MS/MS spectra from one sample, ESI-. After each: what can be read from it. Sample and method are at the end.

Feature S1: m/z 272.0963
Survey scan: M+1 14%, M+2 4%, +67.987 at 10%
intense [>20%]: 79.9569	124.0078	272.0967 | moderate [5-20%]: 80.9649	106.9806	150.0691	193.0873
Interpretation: Ion C12H18NO4S-, likely [M-H]- of C12H19NO4S; structure open. Retention time: 589 s. Collision energy 40.
Annotated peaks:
272.0967 C12H18NO4S- (precursor)
193.0873 C11H13O3- (loss of CH5NOS)
150.0691 C9H10O2-•
124.0078 C2H6NO3S-
106.9806 C2H3O3S-
80.9649 HO3S-

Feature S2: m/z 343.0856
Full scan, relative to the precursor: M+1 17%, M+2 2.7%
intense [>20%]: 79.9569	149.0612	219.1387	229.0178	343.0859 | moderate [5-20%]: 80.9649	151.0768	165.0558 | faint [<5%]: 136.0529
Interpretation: Ion C15H19O7S-, likely [M-H]- of C15H20O7S; structure open. Retention time: 590 s. Collision energy 40.
Chance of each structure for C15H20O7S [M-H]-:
gamma-CEHC sulfate, Cc1c(OS(=O)(=O)O)cc2c(c1C)OC(C)(CCC(=O)O)CC2 50%
not listed 50%
Annotated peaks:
343.0859 C15H19O7S- (precursor)
229.0178 C9H9O5S-
219.1387 C14H19O2-
165.0558 C9H9O3-
151.0768 C9H11O2-
149.0612 C9H9O2-
80.9649 HO3S-

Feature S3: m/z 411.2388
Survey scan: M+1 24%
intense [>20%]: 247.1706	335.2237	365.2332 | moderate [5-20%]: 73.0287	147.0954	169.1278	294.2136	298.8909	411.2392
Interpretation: Composition C22H35O7-; not identified further. Retention time: 591 s. Collision energy 40.
Annotated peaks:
411.2392 C22H35O7- (precursor)
365.2332 C21H33O5- (loss of CH2O2)
335.2237 C20H31O4- (loss of C2H4O3)
247.1706 C16H23O2-
73.0287 C3H5O2-

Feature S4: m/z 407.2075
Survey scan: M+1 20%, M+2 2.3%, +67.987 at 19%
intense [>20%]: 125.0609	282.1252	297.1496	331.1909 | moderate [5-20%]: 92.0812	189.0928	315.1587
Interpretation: [M+HCOO]- of Hydrocortisone (C21H30O5); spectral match. CC12CCC(=O)C=C1CCC1C2C(O)CC2(C)C1CCC2(O)C(=O)CO. Belongs to Lipids and lipid-like molecules / Steroids and steroid derivatives. Retention time: 595 s. Collision energy 40.
Annotated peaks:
331.1909 C20H27O4- (*C(=O)C1(O)CCC2C3CCC4=CC(=O)CCC4(C)C3C(O)CC21C)
297.1496 C19H21O3-
189.0928 C12H13O2-
125.0609 C7H9O2-

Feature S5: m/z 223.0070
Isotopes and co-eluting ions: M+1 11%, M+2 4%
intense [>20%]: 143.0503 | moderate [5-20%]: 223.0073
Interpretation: Ion C10H7O4S-, likely [M-H]- of C10H8O4S; structure open. Class: Naphthalenes. Retention time: 598 s. Collision energy 40.
Chance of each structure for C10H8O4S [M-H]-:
2-naphthyl sulfate, O=S(=O)(O)Oc1ccc2ccccc2c1 19%
naphthalen-1-yl hydrogen sulfate, O=S(=O)(O)Oc1cccc2ccccc12 9%
not listed 72%
Annotated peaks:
223.0073 C10H7O4S- (precursor)
143.0503 C10H7O- (loss of SO3)

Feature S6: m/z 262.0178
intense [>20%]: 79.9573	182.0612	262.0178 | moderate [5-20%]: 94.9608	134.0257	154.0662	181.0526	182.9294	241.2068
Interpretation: Ion C12H8NO4S-, likely [M-H]- of C12H9NO4S; structure open. Retention time: 598 s. Collision energy 40.
Annotated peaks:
262.0178 C12H8NO4S- (precursor)
182.0612 C12H8NO- (loss of SO3)
154.0662 C11H8N-
134.0257 C7H4NO2-

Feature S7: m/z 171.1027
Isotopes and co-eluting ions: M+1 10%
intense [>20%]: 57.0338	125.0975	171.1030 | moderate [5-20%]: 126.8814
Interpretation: Composition C9H15O3-; not identified further. Retention time: 599 s. Collision energy 40.
Annotated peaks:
171.1030 C9H15O3- (precursor)
125.0975 C8H13O- (loss of CH2O2)
57.0338 C3H5O-

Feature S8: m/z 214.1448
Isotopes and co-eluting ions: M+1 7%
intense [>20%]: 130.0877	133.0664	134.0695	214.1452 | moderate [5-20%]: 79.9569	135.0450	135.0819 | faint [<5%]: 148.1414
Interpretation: Ion C11H20NO3-, likely [M-H]- of C11H21NO3; structure open. Class: Carboxylic acids and derivatives. Retention time: 600 s. Collision energy 40.
Annotated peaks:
214.1452 C11H20NO3- (precursor)
135.0819 C9H11O- (loss of C2H9NO2)
133.0664 C9H9O- (loss of C2H11NO2)
130.0877 C6H12NO2- (loss of C5H8O)

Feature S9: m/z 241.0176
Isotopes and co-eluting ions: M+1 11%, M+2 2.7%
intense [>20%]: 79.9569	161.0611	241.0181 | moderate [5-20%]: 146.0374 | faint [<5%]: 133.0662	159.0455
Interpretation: Ion C10H9O5S-, likely [M-H]- of C10H10O5S; structure open. Retention time: 601 s. Collision energy 40.
Annotated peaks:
241.0181 C10H9O5S- (precursor)
161.0611 C10H9O2- (loss of SO3)
159.0455 C10H7O2- (loss of H2O3S)
146.0374 C9H6O2-•
133.0662 C9H9O-

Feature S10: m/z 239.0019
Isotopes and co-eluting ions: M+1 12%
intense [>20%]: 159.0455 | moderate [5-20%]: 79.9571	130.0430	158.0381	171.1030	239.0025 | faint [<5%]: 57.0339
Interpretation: Ion C10H7O5S-, likely [M-H]- of C10H8O5S; structure open. Class: Naphthalenes. Retention time: 602 s. Collision energy 40.
Annotated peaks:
239.0025 C10H7O5S- (precursor)
159.0455 C10H7O2- (loss of SO3)

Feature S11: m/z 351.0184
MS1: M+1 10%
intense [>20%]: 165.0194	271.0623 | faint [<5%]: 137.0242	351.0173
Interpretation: Ion C15H11O8S-, likely [M-H]- of C15H12O8S; structure open. Class: Isoflavonoids. Retention time: 602 s. Collision energy 40.
Chance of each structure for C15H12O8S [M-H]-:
O=C1c2c(O)cc(O)cc2OCC1c1ccc(OS(=O)(=O)O)cc1 (in silico) 9%
O=C1c2c(O)cc(OS(=O)(=O)O)cc2OCC1c1ccc(O)cc1 (in silico) 5%
not listed 86%
Annotated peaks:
351.0173 C15H11O8S- (precursor)
271.0623 C15H11O5- (loss of SO3)
165.0194 C8H5O4-

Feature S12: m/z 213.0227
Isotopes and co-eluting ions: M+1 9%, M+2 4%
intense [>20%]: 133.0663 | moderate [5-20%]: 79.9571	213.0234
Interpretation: Ion C9H9O4S-, likely [M-H]- of C9H10O4S; structure open. Class: Organic sulfuric acids and derivatives. Retention time: 606 s. Collision energy 40.
Chance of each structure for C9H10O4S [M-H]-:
(4-prop-1-enylphenyl) hydrogen sulfate, CC=Cc1ccc(OS(=O)(=O)O)cc1 (in silico) 13%
not listed 87%
Annotated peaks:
213.0234 C9H9O4S- (precursor)
133.0663 C9H9O- (loss of SO3)

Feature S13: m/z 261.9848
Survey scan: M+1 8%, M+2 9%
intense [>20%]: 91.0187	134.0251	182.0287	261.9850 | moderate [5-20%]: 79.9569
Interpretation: Ion C8H8NO5S2-, likely [M-H]- of C8H9NO5S2; structure open. Class: Organic sulfuric acids and derivatives. Retention time: 606 s. Collision energy 40.
Chance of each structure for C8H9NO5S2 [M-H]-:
CSC(=N)c1ccc(OS(=O)(=O)O)cc1O (in silico) 15%
not listed 85%
Annotated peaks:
261.9850 C8H8NO5S2- (precursor)
182.0287 C8H8NO2S- (loss of SO3)
134.0251 C7H4NO2-

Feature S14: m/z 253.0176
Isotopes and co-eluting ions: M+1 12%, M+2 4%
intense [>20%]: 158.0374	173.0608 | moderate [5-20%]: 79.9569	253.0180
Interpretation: Ion C11H9O5S-, likely [M-H]- of C11H10O5S; structure open. Class: Naphthalenes. Retention time: 608 s. Collision energy 40.
Annotated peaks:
253.0180 C11H9O5S- (precursor)
173.0608 C11H9O2- (loss of SO3)
158.0374 C10H6O2-•

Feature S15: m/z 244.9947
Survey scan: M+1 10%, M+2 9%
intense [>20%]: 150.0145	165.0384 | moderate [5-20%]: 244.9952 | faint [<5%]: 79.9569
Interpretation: Ion C9H9O4S2-, likely [M-H]- of C9H10O4S2; structure open. Class: Organic sulfuric acids and derivatives. Retention time: 608 s. Collision energy 40.
Chance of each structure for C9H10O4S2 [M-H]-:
CSC=Cc1ccc(OS(=O)(=O)O)cc1 (in silico) 23%
not listed 77%
Annotated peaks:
244.9952 C9H9O4S2- (precursor)
165.0384 C9H9OS- (loss of SO3)
150.0145 C8H6OS-•

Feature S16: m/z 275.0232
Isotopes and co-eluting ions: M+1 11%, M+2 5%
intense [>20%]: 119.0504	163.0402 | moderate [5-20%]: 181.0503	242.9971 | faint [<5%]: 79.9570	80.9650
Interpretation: Ion C10H11O7S-, likely [M-H]- of C10H12O7S; structure open. Class: Benzene and substituted derivatives. Retention time: 613 s. Collision energy 40.
Annotated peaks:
242.9971 C9H7O6S- (loss of CH4O)
181.0503 C9H9O4- (loss of CH2O3S)
163.0402 C9H7O3-
119.0504 C8H7O-
80.9650 HO3S-

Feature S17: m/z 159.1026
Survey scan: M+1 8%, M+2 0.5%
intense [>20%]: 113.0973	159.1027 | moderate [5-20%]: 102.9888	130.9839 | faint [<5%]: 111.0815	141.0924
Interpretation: Best ion formula, uncertain: C8H15O3-. Retention time: 615 s. Collision energy 40.
Annotated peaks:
159.1027 C8H15O3- (precursor)
113.0973 C7H13O- (loss of CH2O2)

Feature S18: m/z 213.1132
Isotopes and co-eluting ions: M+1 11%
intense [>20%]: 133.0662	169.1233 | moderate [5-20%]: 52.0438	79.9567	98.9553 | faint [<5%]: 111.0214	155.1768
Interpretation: Composition C11H17O4-; not identified further. Retention time: 618 s. Collision energy 40.
Annotated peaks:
169.1233 C10H17O2- (loss of CO2)
133.0662 C9H9O- (loss of C2H8O3)

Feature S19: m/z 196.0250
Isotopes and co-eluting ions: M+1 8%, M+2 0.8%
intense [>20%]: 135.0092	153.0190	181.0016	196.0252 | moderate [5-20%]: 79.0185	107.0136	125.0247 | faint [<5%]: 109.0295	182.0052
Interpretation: Ion C8H6NO5-, likely [M-H]- of C8H7NO5; structure open. Retention time: 619 s. Collision energy 40.
Chance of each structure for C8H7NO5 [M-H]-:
5-Nitrovanillin, COc1cc(C=O)cc([N+](=O)[O-])c1O 57%
not listed 43%
Annotated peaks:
196.0252 C8H6NO5- (precursor)
153.0190 C7H5O4- (loss of HNCO)
125.0247 C6H5O3- (loss of C2HNO2)
79.0185 C5H3O-

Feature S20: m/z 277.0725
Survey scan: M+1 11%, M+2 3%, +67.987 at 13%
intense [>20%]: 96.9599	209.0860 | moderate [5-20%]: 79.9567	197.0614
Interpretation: Ion C9H18NaO6S-, likely [M-H+HCOONa]- of C8H18O4S; structure open. Class: Organic sulfuric acids and derivatives. This ion alone may not settle the call. Retention time: 620 s. Collision energy 40.
Annotated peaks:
209.0860 C8H17O4S- (loss of CHNaO2)
197.0614 C8H14NaO2S- (loss of CH4O4)
96.9599 HO4S-

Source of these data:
Sample origin: Canis lupus familiaris
Instrument: Thermo Q Exactive Orbitrap
Preparation in this study: Serum (100 µL) precipitated with 8:1:1 acetonitrile:methanol:acetone, dried, reconstituted in 0.1% formic acid; reversed-phase C18-PFP UHPLC, Q Exactive Orbitrap, positive and negative ESI separate injections.
Material: serum
Sample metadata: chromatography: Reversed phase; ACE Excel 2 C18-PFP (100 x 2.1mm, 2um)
Project: Canine Diabetes - Preliminary Evaluation of Testing Methods
